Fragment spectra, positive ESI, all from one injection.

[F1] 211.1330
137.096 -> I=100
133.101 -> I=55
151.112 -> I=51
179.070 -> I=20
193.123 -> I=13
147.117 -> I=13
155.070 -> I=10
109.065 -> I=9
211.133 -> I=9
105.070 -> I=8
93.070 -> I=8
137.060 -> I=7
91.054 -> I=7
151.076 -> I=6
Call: Ion formula C12H19O3+; adduct and structure open. (p = 1.00). RT = 7.3 min.
Peak formulas, by exact mass: 91.054: C7H7+ (loss of C5H12O3); 93.070: C7H9+ (loss of C5H10O3); 105.070: C8H9+ (loss of C4H10O3); 109.065: C7H9O+ (loss of C5H10O2); 137.060: C8H9O2+ (loss of C4H10O); 137.096: C9H13O+ (loss of C3H6O2); 147.117: C11H15+ (loss of CH2O2 + H2O); 151.076: C9H11O2+ (loss of C3H8O); 151.112: C10H15O+ (loss of C2H4O2); 155.070: C8H11O3+ (loss of C4H8); 193.123: C12H17O2+ (loss of H2O); 211.133: C12H19O3+ (precursor)

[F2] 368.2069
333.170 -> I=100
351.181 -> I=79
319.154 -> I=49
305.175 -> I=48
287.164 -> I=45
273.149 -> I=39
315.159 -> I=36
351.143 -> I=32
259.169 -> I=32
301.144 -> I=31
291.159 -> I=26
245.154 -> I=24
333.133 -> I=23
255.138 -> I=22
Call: Likely formula C19H26O6 ([M+NH4]+, ion C19H30NO6+). (p = 1.00). RT = 7.3 min.
Peak formulas, by exact mass: 245.154: C16H21O2+ (loss of C3H9NO4); 255.138: C17H19O2+ (loss of C2H11NO4); 259.169: C17H23O2+ (loss of C2H7NO4); 273.149: C17H21O3+ (loss of C2H9NO3); 287.164: C18H23O3+ (loss of CH7NO3); 291.159: C17H23O4+ (loss of C2H7NO2); 301.144: C18H21O4+ (loss of CH9NO2); 305.175: C18H25O4+ (loss of CH5NO2); 315.159: C19H23O4+ (loss of 2 H2O + NH3); 319.154: C18H23O5+ (loss of CH7NO); 333.170: C19H25O5+ (loss of H2O + NH3); 351.181: C19H27O6+ (loss of NH3)

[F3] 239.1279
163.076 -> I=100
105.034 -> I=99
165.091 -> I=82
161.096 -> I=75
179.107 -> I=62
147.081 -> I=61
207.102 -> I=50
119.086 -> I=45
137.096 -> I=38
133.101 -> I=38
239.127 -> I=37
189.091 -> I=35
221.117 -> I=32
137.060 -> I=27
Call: Likely formula C13H18O4 ([M+H]+, ion C13H19O4+). Class: Benzene and substituted derivatives. (p = 0.96). RT = 7.3 min.
Peak formulas, by exact mass: 105.034: C7H5O+ (loss of C6H14O3); 119.086: C9H11+ (loss of C4H8O4); 137.060: C8H9O2+ (loss of C5H10O2); 137.096: C9H13O+ (loss of C4H6O3); 147.081: C10H11O+ (loss of C3H8O3); 161.096: C11H13O+ (loss of C2H6O3); 163.076: C10H11O2+ (loss of C3H8O2); 165.091: C10H13O2+ (loss of C3H6O2); 179.107: C11H15O2+ (loss of C2H4O2); 189.091: C12H13O2+ (loss of CH6O2); 207.102: C12H15O3+ (loss of CH4O); 221.117: C13H17O3+ (loss of H2O); 239.127: C13H19O4+ (precursor)

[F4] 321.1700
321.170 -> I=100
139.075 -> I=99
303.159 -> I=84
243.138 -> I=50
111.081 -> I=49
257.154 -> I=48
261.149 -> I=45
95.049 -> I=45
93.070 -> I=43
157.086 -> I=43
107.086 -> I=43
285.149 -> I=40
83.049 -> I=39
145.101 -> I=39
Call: Ion formula C18H25O5+; adduct and structure open. (p = 1.00). RT = 7.3 min.
Peak formulas, by exact mass: 83.049: C5H7O+; 93.070: C7H9+; 95.049: C6H7O+; 107.086: C8H11+; 111.081: C7H11O+; 139.075: C8H11O2+ (loss of C10H14O3); 157.086: C8H13O3+ (loss of C10H12O2); 243.138: C16H19O2+ (loss of C2H6O3); 257.154: C17H21O2+ (loss of CH2O2 + H2O); 261.149: C16H21O3+ (loss of C2H4O2); 285.149: C18H21O3+ (loss of 2 H2O); 303.159: C18H23O4+ (loss of H2O); 321.170: C18H25O5+ (precursor)

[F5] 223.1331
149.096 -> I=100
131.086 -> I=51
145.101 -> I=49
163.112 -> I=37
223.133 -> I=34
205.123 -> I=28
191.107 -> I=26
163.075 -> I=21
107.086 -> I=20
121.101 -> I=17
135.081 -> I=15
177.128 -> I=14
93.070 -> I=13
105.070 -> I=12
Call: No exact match. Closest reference: Methyl jasmonate, CCC=CCC1C(=O)CCC1CC(=O)OC ([M+H]+ 225.1485), shifted by -2.0157 (-H2). So [M+H]+ of C13H18O3. Suggests two fewer hydrogens (one more ring or double bond). The scaffold is a hypothesis. RT = 7.3 min.
Peak formulas, by exact mass: 93.070: C7H9+ (loss of C6H10O3); 105.070: C8H9+ (loss of C5H10O3); 107.086: C8H11+ (loss of C5H8O3); 121.101: C9H13+ (loss of C4H6O3); 163.075: C10H11O2+ (loss of C3H8O); 163.112: C11H15O+ (loss of C2H4O2); 191.107: C12H15O2+ (loss of CH4O); 205.123: C13H17O2+ (loss of H2O); 223.133: C13H19O3+ (precursor)

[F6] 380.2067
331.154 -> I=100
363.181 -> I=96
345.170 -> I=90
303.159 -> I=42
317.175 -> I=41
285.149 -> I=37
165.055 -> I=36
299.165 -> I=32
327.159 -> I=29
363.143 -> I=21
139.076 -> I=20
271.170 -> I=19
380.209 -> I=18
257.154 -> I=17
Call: Likely formula C20H26O6 ([M+NH4]+, ion C20H30NO6+). (p = 0.97). RT = 7.3 min.
Peak formulas, by exact mass: 139.076: C8H11O2+; 165.055: C9H9O3+; 257.154: C17H21O2+ (loss of C3H9NO4); 271.170: C18H23O2+ (loss of C2H7NO4); 285.149: C18H21O3+ (loss of C2H9NO3); 299.165: C19H23O3+ (loss of CH7NO3); 303.159: C18H23O4+ (loss of C2H7NO2); 317.175: C19H25O4+ (loss of CH5NO2); 327.159: C20H23O4+ (loss of 2 H2O + NH3); 331.154: C19H23O5+ (loss of CH7NO); 345.170: C20H25O5+ (loss of H2O + NH3); 363.181: C20H27O6+ (loss of NH3); 380.209: C20H30NO6+ (precursor)

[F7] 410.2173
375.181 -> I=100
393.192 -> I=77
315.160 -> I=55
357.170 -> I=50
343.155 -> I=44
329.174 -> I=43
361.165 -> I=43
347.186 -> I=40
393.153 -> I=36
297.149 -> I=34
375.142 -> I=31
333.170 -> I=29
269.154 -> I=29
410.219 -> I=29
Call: Likely formula C21H28O7 ([M+NH4]+, ion C21H32NO7+). (p = 0.94). RT = 7.3 min.
Peak formulas, by exact mass: 269.154: C18H21O2+ (loss of C3H11NO5); 297.149: C19H21O3+ (loss of C2H11NO4); 315.160: C19H23O4+ (loss of C2H9NO3); 329.174: C20H25O4+ (loss of CH7NO3); 333.170: C19H25O5+ (loss of C2H7NO2); 343.155: C20H23O5+ (loss of CH9NO2); 347.186: C20H27O5+ (loss of CH5NO2); 357.170: C21H25O5+ (loss of 2 H2O + NH3); 361.165: C20H25O6+ (loss of CH7NO); 375.181: C21H27O6+ (loss of H2O + NH3); 393.192: C21H29O7+ (loss of NH3); 410.219: C21H32NO7+ (precursor)

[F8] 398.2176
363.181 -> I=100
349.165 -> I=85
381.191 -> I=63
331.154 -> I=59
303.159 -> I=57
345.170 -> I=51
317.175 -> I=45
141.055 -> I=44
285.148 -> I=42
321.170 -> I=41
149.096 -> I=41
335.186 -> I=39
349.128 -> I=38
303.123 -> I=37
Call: Likely formula C20H28O7 ([M+NH4]+, ion C20H32NO7+). (p = 0.95). RT = 7.4 min.
Peak formulas, by exact mass: 141.055: C7H9O3+; 285.148: C18H21O3+ (loss of C2H11NO4); 303.123: C17H19O5+ (loss of C3H13NO2); 303.159: C18H23O4+ (loss of C2H9NO3); 317.175: C19H25O4+ (loss of CH7NO3); 321.170: C18H25O5+ (loss of C2H7NO2); 331.154: C19H23O5+ (loss of CH9NO2); 335.186: C19H27O5+ (loss of CH5NO2); 345.170: C20H25O5+ (loss of 2 H2O + NH3); 349.165: C19H25O6+ (loss of CH7NO); 363.181: C20H27O6+ (loss of H2O + NH3); 381.191: C20H29O7+ (loss of NH3)

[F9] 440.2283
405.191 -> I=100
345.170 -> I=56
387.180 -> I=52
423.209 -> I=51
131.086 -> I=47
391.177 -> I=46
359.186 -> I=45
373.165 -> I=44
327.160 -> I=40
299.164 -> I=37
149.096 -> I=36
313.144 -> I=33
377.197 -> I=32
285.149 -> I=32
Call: Likely formula C22H30O8 ([M+NH4]+, ion C22H34NO8+). (p = 0.96). RT = 7.4 min.
Peak formulas, by exact mass: 299.164: C19H23O3+ (loss of C3H11NO5); 313.144: C19H21O4+ (loss of C3H13NO4); 327.160: C20H23O4+ (loss of C2H11NO4); 345.170: C20H25O5+ (loss of C2H9NO3); 359.186: C21H27O5+ (loss of CH7NO3); 373.165: C21H25O6+ (loss of CH9NO2); 377.197: C21H29O6+ (loss of CH5NO2); 387.180: C22H27O6+ (loss of 2 H2O + NH3); 391.177: C21H27O7+ (loss of CH7NO); 405.191: C22H29O7+ (loss of H2O + NH3)

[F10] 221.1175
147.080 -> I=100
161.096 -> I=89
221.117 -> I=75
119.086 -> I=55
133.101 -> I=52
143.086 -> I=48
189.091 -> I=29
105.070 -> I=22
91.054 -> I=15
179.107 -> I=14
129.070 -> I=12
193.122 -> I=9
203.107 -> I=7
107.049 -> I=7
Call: Ion formula C13H17O3+; adduct and structure open. (p = 1.00). RT = 7.4 min.
Peak formulas, by exact mass: 91.054: C7H7+ (loss of C6H10O3); 105.070: C8H9+ (loss of C5H8O3); 107.049: C7H7O+ (loss of C6H10O2); 119.086: C9H11+ (loss of C4H6O3); 129.070: C10H9+ (loss of C3H8O3); 143.086: C11H11+ (loss of C2H6O3); 147.080: C10H11O+ (loss of C3H6O2); 161.096: C11H13O+ (loss of C2H4O2); 179.107: C11H15O2+ (loss of C2H2O); 189.091: C12H13O2+ (loss of CH4O); 193.122: C12H17O2+ (loss of CO); 203.107: C13H15O2+ (loss of H2O); 221.117: C13H17O3+ (precursor)

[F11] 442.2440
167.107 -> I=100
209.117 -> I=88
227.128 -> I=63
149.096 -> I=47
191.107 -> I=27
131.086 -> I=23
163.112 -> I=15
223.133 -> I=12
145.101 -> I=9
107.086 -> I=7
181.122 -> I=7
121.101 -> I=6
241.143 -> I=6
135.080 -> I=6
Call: Likely formula C22H32O8 ([M+NH4]+, ion C22H36NO8+). (p = 0.98). RT = 7.4 min.
Peak formulas, by exact mass: 107.086: C8H11+; 121.101: C9H13+; 135.080: C9H11O+; 163.112: C11H15O+; 167.107: C10H15O2+; 181.122: C11H17O2+; 191.107: C12H15O2+; 209.117: C12H17O3+; 223.133: C13H19O3+; 227.128: C12H19O4+; 241.143: C13H21O4+

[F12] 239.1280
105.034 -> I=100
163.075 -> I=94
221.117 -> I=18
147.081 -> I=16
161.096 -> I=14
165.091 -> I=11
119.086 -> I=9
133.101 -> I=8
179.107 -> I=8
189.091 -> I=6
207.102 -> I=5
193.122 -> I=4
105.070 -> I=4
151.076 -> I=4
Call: Likely formula C13H18O4 ([M+H]+, ion C13H19O4+). Class: Benzene and substituted derivatives. (p = 0.92). RT = 7.4 min.
Peak formulas, by exact mass: 105.034: C7H5O+ (loss of C6H14O3); 105.070: C8H9+ (loss of C5H10O4); 119.086: C9H11+ (loss of C4H8O4); 147.081: C10H11O+ (loss of C3H8O3); 151.076: C9H11O2+ (loss of C4H8O2); 161.096: C11H13O+ (loss of C2H6O3); 163.075: C10H11O2+ (loss of C3H8O2); 165.091: C10H13O2+ (loss of C3H6O2); 179.107: C11H15O2+ (loss of C2H4O2); 189.091: C12H13O2+ (loss of CH6O2); 193.122: C12H17O2+ (loss of CH2O2); 207.102: C12H15O3+ (loss of CH4O); 221.117: C13H17O3+ (loss of H2O)

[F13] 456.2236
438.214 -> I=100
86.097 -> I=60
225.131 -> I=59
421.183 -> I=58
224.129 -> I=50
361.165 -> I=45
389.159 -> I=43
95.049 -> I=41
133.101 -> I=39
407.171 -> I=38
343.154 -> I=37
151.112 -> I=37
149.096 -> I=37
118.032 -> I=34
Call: Ion formula C22H34NO9+; adduct and structure open. (p = 0.98). RT = 7.4 min.
Peak formulas, by exact mass: 95.049: C6H7O+; 151.112: C10H15O+; 224.129: C12H18NO3+; 343.154: C20H23O5+ (loss of C2H11NO4); 361.165: C20H25O6+ (loss of C2H9NO3); 389.159: C21H25O7+ (loss of CH9NO2); 407.171: C21H27O8+ (loss of CH7NO); 438.214: C22H32NO8+ (loss of H2O)

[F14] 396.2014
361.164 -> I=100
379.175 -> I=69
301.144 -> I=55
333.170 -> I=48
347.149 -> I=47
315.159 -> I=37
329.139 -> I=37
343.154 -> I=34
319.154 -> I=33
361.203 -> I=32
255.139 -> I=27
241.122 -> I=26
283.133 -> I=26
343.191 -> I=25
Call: Likely formula C20H26O7 ([M+NH4]+, ion C20H30NO7+). (p = 0.97). RT = 7.5 min.
Peak formulas, by exact mass: 255.139: C17H19O2+ (loss of C3H11NO5); 283.133: C18H19O3+ (loss of C2H11NO4); 301.144: C18H21O4+ (loss of C2H9NO3); 315.159: C19H23O4+ (loss of CH7NO3); 319.154: C18H23O5+ (loss of C2H7NO2); 329.139: C19H21O5+ (loss of CH9NO2); 333.170: C19H25O5+ (loss of CH5NO2); 343.154: C20H23O5+ (loss of 2 H2O + NH3); 347.149: C19H23O6+ (loss of CH7NO); 361.164: C20H25O6+ (loss of H2O + NH3); 379.175: C20H27O7+ (loss of NH3)

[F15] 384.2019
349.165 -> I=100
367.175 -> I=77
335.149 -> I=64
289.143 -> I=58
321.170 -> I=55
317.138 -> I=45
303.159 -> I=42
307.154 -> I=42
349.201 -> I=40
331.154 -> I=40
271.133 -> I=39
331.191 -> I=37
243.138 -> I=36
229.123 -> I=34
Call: Likely formula C19H26O7 ([M+NH4]+, ion C19H30NO7+). (p = 0.98). RT = 7.5 min.
Peak formulas, by exact mass: 243.138: C16H19O2+ (loss of C3H11NO5); 271.133: C17H19O3+ (loss of C2H11NO4); 289.143: C17H21O4+ (loss of C2H9NO3); 303.159: C18H23O4+ (loss of CH7NO3); 307.154: C17H23O5+ (loss of C2H7NO2); 317.138: C18H21O5+ (loss of CH9NO2); 321.170: C18H25O5+ (loss of CH5NO2); 331.154: C19H23O5+ (loss of 2 H2O + NH3); 335.149: C18H23O6+ (loss of CH7NO); 349.165: C19H25O6+ (loss of H2O + NH3); 367.175: C19H27O7+ (loss of NH3)

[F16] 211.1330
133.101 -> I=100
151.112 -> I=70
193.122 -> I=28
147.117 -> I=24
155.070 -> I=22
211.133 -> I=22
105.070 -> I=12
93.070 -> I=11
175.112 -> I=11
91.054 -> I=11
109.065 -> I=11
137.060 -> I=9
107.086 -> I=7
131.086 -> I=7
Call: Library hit: Jasmonic acid; C12H18O3; [M+H]+; CCC=CCC1C(=O)CCC1CC(=O)O. Compound class: Lipids and lipid-like molecules > Fatty Acyls. RT = 7.5 min.
Peak formulas, by exact mass: 91.054: C7H7+ (loss of C5H12O3); 93.070: C7H9+ (loss of C5H10O3); 105.070: C8H9+ (loss of C4H10O3); 107.086: C8H11+ (loss of C4H8O3); 109.065: C7H9O+ (loss of C5H10O2); 137.060: C8H9O2+ (loss of C4H10O); 147.117: C11H15+ (loss of CH2O2 + H2O); 151.112: C10H15O+ from *C1CCC(=O)C1CC=CCC; 155.070: C8H11O3+ from *CC1C(=O)CCC1CC(=O)O; 175.112: C12H15O+ (loss of 2 H2O); 193.122: C12H17O2+ (loss of H2O); 211.133: C12H19O3+ (precursor)

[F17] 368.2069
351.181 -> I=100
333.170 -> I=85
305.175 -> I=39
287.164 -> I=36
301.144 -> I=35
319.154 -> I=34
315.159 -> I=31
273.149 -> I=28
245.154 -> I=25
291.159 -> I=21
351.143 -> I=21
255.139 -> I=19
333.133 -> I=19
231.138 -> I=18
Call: Likely formula C19H26O6 ([M+NH4]+, ion C19H30NO6+). (p = 0.96). RT = 7.5 min.
Peak formulas, by exact mass: 231.138: C15H19O2+ (loss of C4H11NO4); 245.154: C16H21O2+ (loss of C3H9NO4); 255.139: C17H19O2+ (loss of C2H11NO4); 273.149: C17H21O3+ (loss of C2H9NO3); 287.164: C18H23O3+ (loss of CH7NO3); 291.159: C17H23O4+ (loss of C2H7NO2); 301.144: C18H21O4+ (loss of CH9NO2); 305.175: C18H25O4+ (loss of CH5NO2); 315.159: C19H23O4+ (loss of 2 H2O + NH3); 319.154: C18H23O5+ (loss of CH7NO); 333.170: C19H25O5+ (loss of H2O + NH3); 351.181: C19H27O6+ (loss of NH3)

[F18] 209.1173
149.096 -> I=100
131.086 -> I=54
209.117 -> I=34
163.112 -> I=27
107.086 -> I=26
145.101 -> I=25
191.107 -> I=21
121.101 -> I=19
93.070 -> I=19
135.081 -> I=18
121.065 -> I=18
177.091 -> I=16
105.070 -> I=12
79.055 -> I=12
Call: Ion formula C12H17O3+; adduct and structure open. (p = 1.00). RT = 7.5 min.
Peak formulas, by exact mass: 79.055: C6H7+ (loss of C6H10O3); 93.070: C7H9+ (loss of C5H8O3); 105.070: C8H9+ (loss of C4H8O3); 107.086: C8H11+ (loss of C4H6O3); 121.065: C8H9O+ (loss of C4H8O2); 121.101: C9H13+ (loss of C3H4O3); 135.081: C9H11O+ (loss of C3H6O2); 163.112: C11H15O+ (loss of CH2O2); 177.091: C11H13O2+ (loss of CH4O); 191.107: C12H15O2+ (loss of H2O); 209.117: C12H17O3+ (precursor)

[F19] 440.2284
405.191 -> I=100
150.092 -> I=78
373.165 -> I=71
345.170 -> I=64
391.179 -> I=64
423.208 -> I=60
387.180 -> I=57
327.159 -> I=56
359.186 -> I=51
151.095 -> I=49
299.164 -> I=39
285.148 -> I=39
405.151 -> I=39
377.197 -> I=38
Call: Ion formula C22H34NO8+; adduct and structure open. (p = 1.00). RT = 7.5 min.
Peak formulas, by exact mass: 150.092: C9H12NO+; 299.164: C19H23O3+ (loss of C3H11NO5); 327.159: C20H23O4+ (loss of C2H11NO4); 345.170: C20H25O5+ (loss of C2H9NO3); 359.186: C21H27O5+ (loss of CH7NO3); 373.165: C21H25O6+ (loss of CH9NO2); 377.197: C21H29O6+ (loss of CH5NO2); 387.180: C22H27O6+ (loss of 2 H2O + NH3); 405.191: C22H29O7+ (loss of H2O + NH3)

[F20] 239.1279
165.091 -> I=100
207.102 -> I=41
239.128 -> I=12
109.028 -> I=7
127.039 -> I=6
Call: Likely formula C13H18O4 ([M+H]+, ion C13H19O4+). (p = 0.89). RT = 7.5 min.
Peak formulas, by exact mass: 109.028: C6H5O2+ (loss of C7H14O2); 127.039: C6H7O3+ (loss of C7H12O); 165.091: C10H13O2+ (loss of C3H6O2); 207.102: C12H15O3+ (loss of CH4O); 239.128: C13H19O4+ (precursor)

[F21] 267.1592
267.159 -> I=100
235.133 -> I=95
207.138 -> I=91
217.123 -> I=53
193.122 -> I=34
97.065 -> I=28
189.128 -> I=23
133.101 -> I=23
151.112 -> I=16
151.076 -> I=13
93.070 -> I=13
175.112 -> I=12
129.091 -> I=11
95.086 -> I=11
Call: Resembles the [M+H]+ spectrum of Methyl jasmonate (CCC=CCC1C(=O)CCC1CC(=O)OC, m/z 225.1485); the precursor differs by +C2H2O. Formula C15H22O4, [M+H]+. The link is tentative. RT = 7.5 min.
Peak formulas, by exact mass: 93.070: C7H9+ (loss of C8H14O4); 95.086: C7H11+ (loss of C8H12O4); 97.065: C6H9O+ (loss of C9H14O3); 151.076: C9H11O2+ (loss of C6H12O2); 151.112: C10H15O+ (loss of C5H8O3); 175.112: C12H15O+ (loss of C3H8O3); 189.128: C13H17O+ (loss of C2H6O3); 193.122: C12H17O2+ (loss of C3H6O2); 207.138: C13H19O2+ (loss of C2H4O2); 217.123: C14H17O2+ (loss of CH6O2); 235.133: C14H19O3+ (loss of CH4O); 267.159: C15H23O4+ (precursor)

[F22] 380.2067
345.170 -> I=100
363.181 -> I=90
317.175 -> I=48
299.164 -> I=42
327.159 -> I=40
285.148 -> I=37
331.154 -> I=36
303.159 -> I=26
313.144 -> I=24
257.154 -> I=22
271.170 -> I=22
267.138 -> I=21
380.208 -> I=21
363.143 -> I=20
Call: Likely formula C20H26O6 ([M+NH4]+, ion C20H30NO6+). (p = 0.97). RT = 7.5 min.
Peak formulas, by exact mass: 257.154: C17H21O2+ (loss of C3H9NO4); 267.138: C18H19O2+ (loss of C2H11NO4); 271.170: C18H23O2+ (loss of C2H7NO4); 285.148: C18H21O3+ (loss of C2H9NO3); 299.164: C19H23O3+ (loss of CH7NO3); 303.159: C18H23O4+ (loss of C2H7NO2); 313.144: C19H21O4+ (loss of CH9NO2); 317.175: C19H25O4+ (loss of CH5NO2); 327.159: C20H23O4+ (loss of 2 H2O + NH3); 331.154: C19H23O5+ (loss of CH7NO); 345.170: C20H25O5+ (loss of H2O + NH3); 363.181: C20H27O6+ (loss of NH3); 380.208: C20H30NO6+ (precursor)

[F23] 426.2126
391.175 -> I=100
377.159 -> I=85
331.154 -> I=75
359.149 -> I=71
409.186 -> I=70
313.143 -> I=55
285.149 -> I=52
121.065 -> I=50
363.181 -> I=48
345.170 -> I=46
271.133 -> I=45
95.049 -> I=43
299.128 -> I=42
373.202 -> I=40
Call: Likely formula C21H28O8 ([M+NH4]+, ion C21H32NO8+). (p = 0.95). RT = 7.5 min.
Peak formulas, by exact mass: 95.049: C6H7O+; 121.065: C8H9O+; 285.149: C18H21O3+ (loss of C3H11NO5); 299.128: C18H19O4+ (loss of C3H13NO4); 313.143: C19H21O4+ (loss of C2H11NO4); 331.154: C19H23O5+ (loss of C2H9NO3); 345.170: C20H25O5+ (loss of CH7NO3); 359.149: C20H23O6+ (loss of CH9NO2); 363.181: C20H27O6+ (loss of CH5NO2); 377.159: C20H25O7+ (loss of CH7NO); 391.175: C21H27O7+ (loss of H2O + NH3); 409.186: C21H29O8+ (loss of NH3)

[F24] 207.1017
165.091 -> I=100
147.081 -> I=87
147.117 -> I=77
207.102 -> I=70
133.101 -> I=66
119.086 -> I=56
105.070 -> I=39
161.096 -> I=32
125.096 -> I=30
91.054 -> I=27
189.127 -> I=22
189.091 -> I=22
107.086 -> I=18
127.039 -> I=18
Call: Ion formula C12H15O3+; adduct and structure open. (p = 1.00) Possibly an in-source product of F20. RT = 7.5 min.
Peak formulas, by exact mass: 91.054: C7H7+ (loss of C5H8O3); 105.070: C8H9+ (loss of C4H6O3); 107.086: C8H11+ (loss of C4H4O3); 119.086: C9H11+ (loss of C3H4O3); 125.096: C8H13O+ (loss of C4H2O2); 127.039: C6H7O3+ (loss of C6H8); 147.081: C10H11O+ (loss of C2H4O2); 161.096: C11H13O+ (loss of CH2O2); 165.091: C10H13O2+ (loss of C2H2O); 189.091: C12H13O2+ (loss of H2O); 207.102: C12H15O3+ (precursor)

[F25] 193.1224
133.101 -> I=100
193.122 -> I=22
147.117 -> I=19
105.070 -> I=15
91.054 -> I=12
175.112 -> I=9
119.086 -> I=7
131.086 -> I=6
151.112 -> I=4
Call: Ion formula C12H17O2+; adduct and structure open. (p = 1.00). RT = 7.6 min.
Peak formulas, by exact mass: 91.054: C7H7+ (loss of C5H10O2); 105.070: C8H9+ (loss of C4H8O2); 119.086: C9H11+ (loss of C3H6O2); 147.117: C11H15+ (loss of CH2O2); 175.112: C12H15O+ (loss of H2O); 193.122: C12H17O2+ (precursor)

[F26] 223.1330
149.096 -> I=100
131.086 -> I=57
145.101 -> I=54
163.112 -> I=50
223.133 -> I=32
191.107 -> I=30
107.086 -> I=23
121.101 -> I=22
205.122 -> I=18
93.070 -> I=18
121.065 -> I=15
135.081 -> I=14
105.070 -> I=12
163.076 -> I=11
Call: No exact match. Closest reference: Methyl jasmonate, CCC=CCC1C(=O)CCC1CC(=O)OC ([M+H]+ 225.1485), shifted by -2.0157 (-H2). Likely C13H18O3, observed as [M+H]+. Most simply two fewer hydrogens (one more ring or double bond), position undetermined. The link is tentative. RT = 7.6 min.
Peak formulas, by exact mass: 93.070: C7H9+ (loss of C6H10O3); 105.070: C8H9+ (loss of C5H10O3); 107.086: C8H11+ (loss of C5H8O3); 121.065: C8H9O+ (loss of C5H10O2); 121.101: C9H13+ (loss of C4H6O3); 163.076: C10H11O2+ (loss of C3H8O); 163.112: C11H15O+ (loss of C2H4O2); 191.107: C12H15O2+ (loss of CH4O); 205.122: C13H17O2+ (loss of H2O); 223.133: C13H19O3+ (precursor)

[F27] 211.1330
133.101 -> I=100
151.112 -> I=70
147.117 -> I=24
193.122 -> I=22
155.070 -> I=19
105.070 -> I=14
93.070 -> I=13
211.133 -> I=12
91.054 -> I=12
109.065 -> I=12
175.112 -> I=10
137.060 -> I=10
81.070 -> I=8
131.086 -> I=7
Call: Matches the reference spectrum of Jasmonic acid. Formula C12H18O3, ion [M+H]+, structure CCC=CCC1C(=O)CCC1CC(=O)O. Compound class: Fatty Acyls. RT = 7.6 min.
Peak formulas, by exact mass: 81.070: C6H9+ (loss of C6H10O3); 91.054: C7H7+ (loss of C5H12O3); 93.070: C7H9+ (loss of C5H10O3); 105.070: C8H9+ (loss of C4H10O3); 109.065: C7H9O+ (loss of C5H10O2); 137.060: C8H9O2+ (loss of C4H10O); 147.117: C11H15+ (loss of CH2O2 + H2O); 151.112: C10H15O+ from *C1CCC(=O)C1CC=CCC; 155.070: C8H11O3+ from *CC1C(=O)CCC1CC(=O)O; 175.112: C12H15O+ (loss of 2 H2O); 193.122: C12H17O2+ (loss of H2O); 211.133: C12H19O3+ (precursor)

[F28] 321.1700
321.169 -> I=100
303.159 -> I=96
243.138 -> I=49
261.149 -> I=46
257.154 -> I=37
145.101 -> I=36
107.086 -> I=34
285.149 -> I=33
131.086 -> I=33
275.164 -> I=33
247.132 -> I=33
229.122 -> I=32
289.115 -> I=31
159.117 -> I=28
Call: Ion formula C18H25O5+; adduct and structure open. (p = 1.00). RT = 7.6 min.
Peak formulas, by exact mass: 107.086: C8H11+; 159.117: C12H15+ (loss of C6H10O5); 229.122: C15H17O2+ (loss of C3H8O3); 243.138: C16H19O2+ (loss of C2H6O3); 257.154: C17H21O2+ (loss of CH2O2 + H2O); 261.149: C16H21O3+ (loss of C2H4O2); 275.164: C17H23O3+ (loss of CH2O2); 285.149: C18H21O3+ (loss of 2 H2O); 303.159: C18H23O4+ (loss of H2O); 321.169: C18H25O5+ (precursor)

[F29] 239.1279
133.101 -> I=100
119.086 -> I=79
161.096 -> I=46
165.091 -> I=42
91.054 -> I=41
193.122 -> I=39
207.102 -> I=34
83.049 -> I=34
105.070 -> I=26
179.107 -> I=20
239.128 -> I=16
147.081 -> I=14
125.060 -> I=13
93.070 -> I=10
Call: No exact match. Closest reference: Methyl jasmonate, CCC=CCC1C(=O)CCC1CC(=O)OC ([M+H]+ 225.1485), shifted by +13.9793 (+O -H2). That gives C13H18O4 ([M+H]+). The formula is firmer than the structure. RT = 7.6 min.
Peak formulas, by exact mass: 83.049: C5H7O+ (loss of C8H12O3); 91.054: C7H7+ (loss of C6H12O4); 93.070: C7H9+ (loss of C6H10O4); 105.070: C8H9+ (loss of C5H10O4); 119.086: C9H11+ (loss of C4H8O4); 125.060: C7H9O2+ (loss of C6H10O2); 147.081: C10H11O+ (loss of C3H8O3); 161.096: C11H13O+ (loss of C2H6O3); 165.091: C10H13O2+ (loss of C3H6O2); 179.107: C11H15O2+ (loss of C2H4O2); 193.122: C12H17O2+ (loss of CH2O2); 207.102: C12H15O3+ (loss of CH4O); 239.128: C13H19O4+ (precursor)

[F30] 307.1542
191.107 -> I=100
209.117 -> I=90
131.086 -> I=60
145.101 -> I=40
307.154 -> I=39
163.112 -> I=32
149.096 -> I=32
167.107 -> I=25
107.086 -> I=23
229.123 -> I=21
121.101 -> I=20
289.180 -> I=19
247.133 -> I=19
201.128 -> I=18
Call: Likely formula C17H22O5 ([M+H]+, ion C17H23O5+). (p = 0.85). RT = 7.6 min.
Peak formulas, by exact mass: 107.086: C8H11+; 121.101: C9H13+ (loss of C8H10O5); 163.112: C11H15O+ (loss of C6H8O4); 167.107: C10H15O2+ (loss of C7H8O3); 191.107: C12H15O2+ (loss of C5H8O3); 201.128: C14H17O+ (loss of C3H6O4); 209.117: C12H17O3+ (loss of C5H6O2); 229.123: C15H17O2+ (loss of C2H6O3); 247.133: C15H19O3+ (loss of C2H4O2); 307.154: C17H23O5+ (precursor)

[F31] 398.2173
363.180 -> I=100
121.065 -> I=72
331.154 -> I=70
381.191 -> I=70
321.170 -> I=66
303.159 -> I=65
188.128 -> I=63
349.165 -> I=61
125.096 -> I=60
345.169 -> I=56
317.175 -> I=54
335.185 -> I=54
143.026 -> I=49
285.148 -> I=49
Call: Ion formula C20H32NO7+; adduct and structure open. (p = 1.00). RT = 7.6 min.
Peak formulas, by exact mass: 121.065: C8H9O+; 125.096: C8H13O+; 188.128: C9H18NO3+; 285.148: C18H21O3+ (loss of C2H11NO4); 303.159: C18H23O4+ (loss of C2H9NO3); 317.175: C19H25O4+ (loss of CH7NO3); 321.170: C18H25O5+ (loss of C2H7NO2); 331.154: C19H23O5+ (loss of CH9NO2); 335.185: C19H27O5+ (loss of CH5NO2); 345.169: C20H25O5+ (loss of 2 H2O + NH3); 349.165: C19H25O6+ (loss of CH7NO); 363.180: C20H27O6+ (loss of H2O + NH3); 381.191: C20H29O7+ (loss of NH3)

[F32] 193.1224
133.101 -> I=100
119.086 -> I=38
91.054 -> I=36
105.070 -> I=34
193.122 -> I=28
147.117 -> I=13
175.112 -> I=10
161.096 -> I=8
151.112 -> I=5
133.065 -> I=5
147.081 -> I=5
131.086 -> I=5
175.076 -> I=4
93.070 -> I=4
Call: Ion formula C12H17O2+; adduct and structure open. (p = 1.00). RT = 7.6 min.
Peak formulas, by exact mass: 91.054: C7H7+ (loss of C5H10O2); 105.070: C8H9+ (loss of C4H8O2); 119.086: C9H11+ (loss of C3H6O2); 133.065: C9H9O+ (loss of C3H8O); 147.081: C10H11O+ (loss of C2H6O); 147.117: C11H15+ (loss of CH2O2); 151.112: C10H15O+ (loss of C2H2O); 161.096: C11H13O+ (loss of CH4O); 175.112: C12H15O+ (loss of H2O); 193.122: C12H17O2+ (precursor)

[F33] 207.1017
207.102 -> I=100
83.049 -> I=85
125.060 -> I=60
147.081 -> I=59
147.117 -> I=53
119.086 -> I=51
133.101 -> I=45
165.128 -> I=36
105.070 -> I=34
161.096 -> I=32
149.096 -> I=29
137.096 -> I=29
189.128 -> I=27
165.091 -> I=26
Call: Ion formula C12H15O3+; adduct and structure open. (p = 1.00). RT = 7.7 min.
Peak formulas, by exact mass: 83.049: C5H7O+ (loss of C7H8O2); 105.070: C8H9+ (loss of C4H6O3); 119.086: C9H11+ (loss of C3H4O3); 125.060: C7H9O2+ (loss of C5H6O); 137.096: C9H13O+ (loss of C3H2O2); 147.081: C10H11O+ (loss of C2H4O2); 161.096: C11H13O+ (loss of CH2O2); 165.091: C10H13O2+ (loss of C2H2O); 207.102: C12H15O3+ (precursor)

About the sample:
Source given for the study: Ocean Environmental Samples
Instrument: Q Exactive
Method: Q Exactive
Setting: ocean, CCE P2107 cruise
Study: 220420 CCEP2107JA EnvMetabOrbi
